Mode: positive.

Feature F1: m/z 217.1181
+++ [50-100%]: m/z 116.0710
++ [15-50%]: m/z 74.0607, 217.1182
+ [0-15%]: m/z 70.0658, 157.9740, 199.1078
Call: Formula C9H16N2O4, ion [M+H]+. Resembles H-thr-pro-oh (CC(O)C(N)C(=O)N1CCCC1C(=O)O) but not peak for peak; possibly an isomer. Retention 3.7 min.
Fragment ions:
  70.0658 C4H8N+ loss of C5H9NO4
  74.0607 C3H8NO+ loss of C6H9NO3
  116.0710 C5H10NO2+ loss of C4H7NO2
  199.1078 C9H15N2O3+ loss of H2O
  217.1182 precursor

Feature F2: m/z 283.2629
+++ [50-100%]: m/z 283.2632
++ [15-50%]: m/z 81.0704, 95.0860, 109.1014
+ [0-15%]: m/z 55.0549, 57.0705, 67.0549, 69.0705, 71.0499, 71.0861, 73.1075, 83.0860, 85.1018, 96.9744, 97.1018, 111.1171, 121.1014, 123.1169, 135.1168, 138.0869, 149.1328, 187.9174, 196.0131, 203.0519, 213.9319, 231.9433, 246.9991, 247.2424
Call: C18H35O2+; most likely C18H34O2 as [M+H]+. No structure assigned. (p = 0.78). Retention 3.8 min.
Fragment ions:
  55.0549 C4H7+
  57.0705 C4H9+
  67.0549 C5H7+
  69.0705 C5H9+
  71.0499 C4H7O+
  71.0861 C5H11+
  81.0704 C6H9+
  83.0860 C6H11+
  85.1018 C6H13+ loss of C12H22O2
  95.0860 C7H11+ loss of C11H24O2
  97.1018 C7H13+ loss of C11H22O2
  109.1014 C8H13+ loss of C10H22O2
  111.1171 C8H15+ loss of C10H20O2
  121.1014 C9H13+ loss of C9H22O2
  123.1169 C9H15+ loss of C9H20O2
  135.1168 C10H15+ loss of C8H20O2
  149.1328 C11H17+ loss of C7H18O2
  247.2424 C18H31+ loss of 2 H2O
  283.2632 precursor

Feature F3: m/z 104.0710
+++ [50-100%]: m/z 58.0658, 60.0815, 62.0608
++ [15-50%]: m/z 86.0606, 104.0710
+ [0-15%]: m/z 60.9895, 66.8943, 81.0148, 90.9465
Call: The ion is C4H10NO2+. (p = 1.00). Retention 3.8 min.
Fragment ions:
  58.0658 C3H8N+ loss of CH2O2
  60.0815 C3H10N+ loss of CO2
  62.0608 C2H8NO+ loss of C2H2O
  86.0606 C4H8NO+ loss of H2O
  104.0710 precursor

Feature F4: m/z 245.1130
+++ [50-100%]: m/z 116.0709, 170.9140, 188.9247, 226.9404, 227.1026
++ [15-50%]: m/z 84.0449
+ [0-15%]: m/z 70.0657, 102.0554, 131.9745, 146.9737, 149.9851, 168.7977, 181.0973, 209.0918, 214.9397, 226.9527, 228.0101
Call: C10H17N2O5+; most likely C10H16N2O5 as [M+H]+. No structure assigned. (p = 0.99). Retention 3.9 min.
Chance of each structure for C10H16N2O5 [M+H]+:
  Glu-Pro, NC(CCC(=O)O)C(=O)N1CCCC1C(=O)O 48%
  NC(CCC(=O)O)C(=O)N1CC(O)CC1C=O 4%
  none of these 48%
Fragment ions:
  70.0657 C4H8N+ loss of C6H9NO5
  84.0449 C4H6NO+ loss of C6H11NO4
  102.0554 C4H8NO2+ loss of C6H9NO3
  116.0709 C5H10NO2+ loss of C5H7NO3
  181.0973 C9H13N2O2+ loss of CH2O2 + H2O
  209.0918 C10H13N2O3+ loss of 2 H2O
  227.1026 C10H15N2O4+ loss of H2O

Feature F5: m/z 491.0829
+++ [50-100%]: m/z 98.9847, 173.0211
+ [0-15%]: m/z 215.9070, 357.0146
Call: Unknown. Retention 4.0 min.

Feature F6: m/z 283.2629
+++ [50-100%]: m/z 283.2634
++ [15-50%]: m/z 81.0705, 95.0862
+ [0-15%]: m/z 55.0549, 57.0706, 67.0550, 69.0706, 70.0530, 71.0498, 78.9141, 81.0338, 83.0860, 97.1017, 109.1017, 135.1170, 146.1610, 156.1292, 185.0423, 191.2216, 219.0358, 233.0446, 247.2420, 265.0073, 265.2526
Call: C18H35O2+; most likely C18H34O2 as [M+H]+. No structure assigned. (p = 0.71). Retention 4.0 min.
Fragment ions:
  55.0549 C4H7+
  57.0706 C4H9+
  67.0550 C5H7+
  69.0706 C5H9+
  71.0498 C4H7O+
  81.0338 C5H5O+
  81.0705 C6H9+
  83.0860 C6H11+
  95.0862 C7H11+ loss of C11H24O2
  97.1017 C7H13+ loss of C11H22O2
  109.1017 C8H13+ loss of C10H22O2
  135.1170 C10H15+ loss of C8H20O2
  247.2420 C18H31+ loss of 2 H2O
  265.2526 C18H33O+ loss of H2O
  283.2634 precursor

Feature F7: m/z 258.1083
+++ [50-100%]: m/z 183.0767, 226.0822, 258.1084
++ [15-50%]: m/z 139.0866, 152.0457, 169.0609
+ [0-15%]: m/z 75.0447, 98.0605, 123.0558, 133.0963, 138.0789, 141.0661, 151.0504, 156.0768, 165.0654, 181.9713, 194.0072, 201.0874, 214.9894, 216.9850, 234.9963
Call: The ion is C10H16N3O5+. (p = 0.93). Retention 4.1 min.
Fragment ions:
  75.0447 C3H7O2+ loss of C7H9N3O3
  98.0605 C5H8NO+ loss of C5H8N2O4
  123.0558 C6H7N2O+ loss of C4H9NO4
  138.0789 C7H10N2O+•
  139.0866 C7H11N2O+ loss of C3H5NO4
  141.0661 C6H9N2O2+ loss of C4H7NO3
  151.0504 C7H7N2O2+ loss of C3H9NO3
  152.0457 C6H6N3O2+ loss of C4H10O3
  156.0768 C6H10N3O2+ loss of C4H6O3
  165.0654 C8H9N2O2+ loss of C2H7NO3
  169.0609 C7H9N2O3+ loss of C3H7NO2
  183.0767 C8H11N2O3+ loss of C2H5NO2
  201.0874 C8H13N2O4+ loss of C2H3NO
  226.0822 C9H12N3O4+ loss of CH4O
  258.1084 precursor

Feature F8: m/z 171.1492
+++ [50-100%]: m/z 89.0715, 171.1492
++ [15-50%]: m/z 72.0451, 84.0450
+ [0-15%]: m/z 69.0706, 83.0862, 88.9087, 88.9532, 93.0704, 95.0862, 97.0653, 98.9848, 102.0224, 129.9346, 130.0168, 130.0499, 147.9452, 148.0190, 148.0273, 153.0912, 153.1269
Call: C9H19N2O+; most likely C9H18N2O as [M+H]+. No structure assigned. (p = 0.92). Retention 4.1 min.
Fragment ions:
  69.0706 C5H9+ loss of C4H10N2O
  72.0451 C3H6NO+ loss of C6H13N
  83.0862 C6H11+ loss of C3H8N2O
  84.0450 C4H6NO+ loss of C5H13N
  89.0715 C3H9N2O+ loss of C6H10
  93.0704 C7H9+ loss of C2H10N2O
  95.0862 C7H11+ loss of C2H8N2O
  97.0653 C6H9O+ loss of C3H10N2
  171.1492 precursor

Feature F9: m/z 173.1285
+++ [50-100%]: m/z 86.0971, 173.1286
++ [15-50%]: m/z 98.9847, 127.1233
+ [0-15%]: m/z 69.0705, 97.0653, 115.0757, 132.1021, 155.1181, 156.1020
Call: C8H17N2O2+; most likely C8H16N2O2 as [M+H]+. No structure assigned. (p = 0.98). Retention 4.3 min.
Chance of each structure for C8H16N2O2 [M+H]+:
  CC(N)=NC(CC(C)C)C(=O)O (in silico) 13%
  none of these 87%
Fragment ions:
  69.0705 C5H9+ loss of C3H8N2O2
  86.0971 C5H12N+ loss of C3H5NO2
  97.0653 C6H9O+ loss of C2H8N2O
  115.0757 C6H11O2+ loss of C2H6N2
  127.1233 C7H15N2+ loss of CH2O2
  132.1021 C6H14NO2+ loss of C2H3N
  155.1181 C8H15N2O+ loss of H2O
  156.1020 C8H14NO2+ loss of NH3
  173.1286 precursor

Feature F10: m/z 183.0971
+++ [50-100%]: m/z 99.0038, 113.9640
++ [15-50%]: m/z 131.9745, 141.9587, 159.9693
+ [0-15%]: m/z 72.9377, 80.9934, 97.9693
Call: Unknown. Retention 4.4 min.

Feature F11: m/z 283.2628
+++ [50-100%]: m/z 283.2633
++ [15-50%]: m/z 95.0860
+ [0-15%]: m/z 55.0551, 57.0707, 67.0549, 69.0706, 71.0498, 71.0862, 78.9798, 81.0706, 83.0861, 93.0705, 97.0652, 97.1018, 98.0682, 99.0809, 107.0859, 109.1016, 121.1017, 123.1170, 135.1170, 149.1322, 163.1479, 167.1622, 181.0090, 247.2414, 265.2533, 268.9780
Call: C18H35O2+; most likely C18H34O2 as [M+H]+. No structure assigned. (p = 0.78). Retention 4.5 min.
Fragment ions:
  55.0551 C4H7+
  57.0707 C4H9+
  67.0549 C5H7+
  69.0706 C5H9+
  71.0498 C4H7O+
  71.0862 C5H11+
  81.0706 C6H9+
  83.0861 C6H11+
  93.0705 C7H9+ loss of C11H26O2
  95.0860 C7H11+ loss of C11H24O2
  97.0652 C6H9O+ loss of C12H26O
  97.1018 C7H13+ loss of C11H22O2
  99.0809 C6H11O+ loss of C12H24O
  107.0859 C8H11+ loss of C10H24O2
  109.1016 C8H13+ loss of C10H22O2
  121.1017 C9H13+ loss of C9H22O2
  123.1170 C9H15+ loss of C9H20O2
  135.1170 C10H15+ loss of C8H20O2
  149.1322 C11H17+ loss of C7H18O2
  265.2533 C18H33O+ loss of H2O
  283.2633 precursor

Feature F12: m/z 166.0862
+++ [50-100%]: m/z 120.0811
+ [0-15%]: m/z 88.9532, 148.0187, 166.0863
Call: C9H12NO2+; most likely C9H11NO2 as [M+H]+. No structure assigned. (p = 0.98). Retention 4.6 min.
Chance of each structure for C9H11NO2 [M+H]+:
  Phenylalanine, NC(Cc1ccccc1)C(=O)O 46%
  none of these 54%
Fragment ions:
  120.0811 C8H10N+ loss of CH2O2
  166.0863 precursor

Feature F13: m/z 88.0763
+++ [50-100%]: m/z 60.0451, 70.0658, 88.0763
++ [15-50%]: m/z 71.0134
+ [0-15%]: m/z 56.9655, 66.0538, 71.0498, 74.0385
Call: C4H10NO+; most likely C4H9NO as [M+H]+. No structure assigned. (p = 0.91). Retention 4.7 min.
Chance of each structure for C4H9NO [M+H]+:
  N-ethylacetamide, CCNC(C)=O 43%
  3-methylazetidin-2-ol, CC1CNC1O 6%
  1-methylazetidin-2-ol, CN1CCC1O 6%
  2-methylazetidin-2-ol, CC1(O)CCN1 4%
  none of these 41%
Fragment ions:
  60.0451 C2H6NO+ loss of C2H4
  70.0658 C4H8N+ loss of H2O
  71.0498 C4H7O+ loss of NH3
  88.0763 precursor

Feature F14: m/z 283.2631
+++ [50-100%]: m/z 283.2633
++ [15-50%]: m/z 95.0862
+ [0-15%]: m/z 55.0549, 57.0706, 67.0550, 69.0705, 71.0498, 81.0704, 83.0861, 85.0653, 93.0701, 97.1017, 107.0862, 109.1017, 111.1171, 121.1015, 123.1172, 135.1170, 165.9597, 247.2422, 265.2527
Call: C18H35O2+; most likely C18H34O2 as [M+H]+. No structure assigned. (p = 0.78). Retention 4.7 min.
Fragment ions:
  55.0549 C4H7+
  57.0706 C4H9+
  67.0550 C5H7+
  69.0705 C5H9+
  71.0498 C4H7O+
  81.0704 C6H9+
  83.0861 C6H11+
  85.0653 C5H9O+ loss of C13H26O
  93.0701 C7H9+ loss of C11H26O2
  95.0862 C7H11+ loss of C11H24O2
  97.1017 C7H13+ loss of C11H22O2
  107.0862 C8H11+ loss of C10H24O2
  109.1017 C8H13+ loss of C10H22O2
  111.1171 C8H15+ loss of C10H20O2
  121.1015 C9H13+ loss of C9H22O2
  123.1172 C9H15+ loss of C9H20O2
  135.1170 C10H15+ loss of C8H20O2
  247.2422 C18H31+ loss of 2 H2O
  265.2527 C18H33O+ loss of H2O
  283.2633 precursor

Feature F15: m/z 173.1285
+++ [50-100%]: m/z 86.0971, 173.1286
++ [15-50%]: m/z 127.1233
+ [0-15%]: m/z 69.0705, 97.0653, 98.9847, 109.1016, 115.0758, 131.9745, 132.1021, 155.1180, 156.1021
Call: C8H17N2O2+; most likely C8H16N2O2 as [M+H]+. No structure assigned. (p = 0.97). Retention 4.7 min.
Chance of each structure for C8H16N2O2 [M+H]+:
  CC(N)=NC(CC(C)C)C(=O)O (in silico) 13%
  none of these 87%
Fragment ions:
  69.0705 C5H9+ loss of C3H8N2O2
  86.0971 C5H12N+ loss of C3H5NO2
  97.0653 C6H9O+ loss of C2H8N2O
  115.0758 C6H11O2+ loss of C2H6N2
  127.1233 C7H15N2+ loss of CH2O2
  132.1021 C6H14NO2+ loss of C2H3N
  155.1180 C8H15N2O+ loss of H2O
  156.1021 C8H14NO2+ loss of NH3
  173.1286 precursor

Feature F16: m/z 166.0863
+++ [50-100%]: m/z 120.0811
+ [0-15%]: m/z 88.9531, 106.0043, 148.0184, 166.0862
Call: C9H12NO2+; most likely C9H11NO2 as [M+H]+. No structure assigned. Likely class: Carboxylic acids and derivatives. (p = 0.98). Retention 4.7 min.
Chance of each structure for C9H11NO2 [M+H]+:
  Phenylalanine, NC(Cc1ccccc1)C(=O)O 46%
  none of these 54%
Fragment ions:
  120.0811 C8H10N+ loss of CH2O2
  166.0862 precursor

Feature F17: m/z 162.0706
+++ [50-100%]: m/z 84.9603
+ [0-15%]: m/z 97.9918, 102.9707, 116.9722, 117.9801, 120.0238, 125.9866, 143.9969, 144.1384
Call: Unassigned. Retention 4.7 min.

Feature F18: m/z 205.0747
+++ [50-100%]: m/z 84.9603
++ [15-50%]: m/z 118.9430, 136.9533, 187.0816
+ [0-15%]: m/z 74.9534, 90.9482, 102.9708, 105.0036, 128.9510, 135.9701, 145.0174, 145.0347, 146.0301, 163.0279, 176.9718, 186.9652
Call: No annotation. Retention 4.9 min.

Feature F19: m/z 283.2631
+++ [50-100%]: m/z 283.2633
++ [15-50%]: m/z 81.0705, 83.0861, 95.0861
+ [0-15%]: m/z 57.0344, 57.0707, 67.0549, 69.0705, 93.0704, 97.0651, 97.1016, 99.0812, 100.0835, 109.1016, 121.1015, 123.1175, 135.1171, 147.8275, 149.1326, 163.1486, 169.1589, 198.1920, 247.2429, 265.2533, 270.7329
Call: C18H35O2+; most likely C18H34O2 as [M+H]+. No structure assigned. (p = 0.77). Retention 4.9 min.
Fragment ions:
  57.0344 C3H5O+
  57.0707 C4H9+
  67.0549 C5H7+
  69.0705 C5H9+
  81.0705 C6H9+
  83.0861 C6H11+
  93.0704 C7H9+ loss of C11H26O2
  95.0861 C7H11+ loss of C11H24O2
  97.0651 C6H9O+ loss of C12H26O
  97.1016 C7H13+ loss of C11H22O2
  99.0812 C6H11O+ loss of C12H24O
  109.1016 C8H13+ loss of C10H22O2
  121.1015 C9H13+ loss of C9H22O2
  123.1175 C9H15+ loss of C9H20O2
  135.1171 C10H15+ loss of C8H20O2
  149.1326 C11H17+ loss of C7H18O2
  169.1589 C11H21O+ loss of C7H14O
  247.2429 C18H31+ loss of 2 H2O
  265.2533 C18H33O+ loss of H2O
  283.2633 precursor

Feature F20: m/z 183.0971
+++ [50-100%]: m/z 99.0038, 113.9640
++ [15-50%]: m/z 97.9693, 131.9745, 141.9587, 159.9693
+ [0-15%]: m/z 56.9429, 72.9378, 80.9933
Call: Unassigned. Retention 4.9 min.

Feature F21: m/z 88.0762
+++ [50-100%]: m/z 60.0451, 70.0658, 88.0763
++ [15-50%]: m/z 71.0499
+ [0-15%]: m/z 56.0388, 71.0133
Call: C4H10NO+; most likely C4H9NO as [M+H]+. No structure assigned. (p = 0.90). Retention 4.9 min.
Chance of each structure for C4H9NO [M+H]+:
  N-ethylacetamide, CCNC(C)=O 43%
  3-methylazetidin-2-ol, CC1CNC1O 6%
  1-methylazetidin-2-ol, CN1CCC1O 6%
  2-methylazetidin-2-ol, CC1(O)CCN1 4%
  none of these 41%
Fragment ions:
  60.0451 C2H6NO+ loss of C2H4
  70.0658 C4H8N+ loss of H2O
  71.0499 C4H7O+ loss of NH3
  88.0763 precursor

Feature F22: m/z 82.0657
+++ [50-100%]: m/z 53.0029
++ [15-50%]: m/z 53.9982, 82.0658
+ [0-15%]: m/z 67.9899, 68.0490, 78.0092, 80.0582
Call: Unassigned. Retention 5.0 min.

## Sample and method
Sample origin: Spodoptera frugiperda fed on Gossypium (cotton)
MS platform: Q Exactive
Preparation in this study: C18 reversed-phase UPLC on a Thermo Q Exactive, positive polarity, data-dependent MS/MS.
Sample: material: larval midgut content; method: C18 reversed phase UPLC, positive mode, Q Exactive
Study: Massive Cotton pos gutcontent faeces
MassIVE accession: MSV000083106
